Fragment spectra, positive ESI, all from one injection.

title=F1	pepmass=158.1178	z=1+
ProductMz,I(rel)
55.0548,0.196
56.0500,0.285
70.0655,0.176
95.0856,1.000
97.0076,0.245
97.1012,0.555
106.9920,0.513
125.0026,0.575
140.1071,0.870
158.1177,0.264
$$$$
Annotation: Composition C8H16NO2+; not identified further. Eluted at 1.9 min.
Peak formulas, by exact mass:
- 55.0548: C4H7+ (C4H9NO2 lost)
- 56.0500: C3H6N+ (C5H10O2 lost)
- 70.0655: C4H8N+ (C4H8O2 lost)
- 95.0856: C7H11+ (CH5NO2 lost)
- 97.1012: C7H13+ (CH3NO2 lost)
- 140.1071: C8H14NO+ (H2O lost)
- 158.1177: C8H16NO2+ (precursor)

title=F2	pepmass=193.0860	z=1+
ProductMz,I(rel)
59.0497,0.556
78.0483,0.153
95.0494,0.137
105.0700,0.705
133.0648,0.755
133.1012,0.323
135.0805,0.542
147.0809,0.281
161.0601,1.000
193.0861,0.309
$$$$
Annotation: Composition C11H13O3+; not identified further. Eluted at 1.9 min.
Peak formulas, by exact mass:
- 59.0497: C3H7O+ (C8H6O2 lost)
- 95.0494: C6H7O+ (C5H6O2 lost)
- 105.0700: C8H9+ (C3H4O3 lost)
- 133.0648: C9H9O+ (C2H4O2 lost)
- 135.0805: C9H11O+ (C2H2O2 lost)
- 147.0809: C10H11O+ (CH2O2 lost)
- 161.0601: C10H9O2+ (CH4O lost)
- 193.0861: C11H13O3+ (precursor)

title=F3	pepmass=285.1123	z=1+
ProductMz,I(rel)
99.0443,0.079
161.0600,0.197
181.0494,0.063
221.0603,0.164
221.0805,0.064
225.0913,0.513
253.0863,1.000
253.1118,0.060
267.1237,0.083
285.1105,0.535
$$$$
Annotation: Unassigned. Eluted at 1.9 min.

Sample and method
Organism: Homo sapiens
MS platform: Q Exactive
Material: skin swab
Data set: Pharm vs Control Skin study
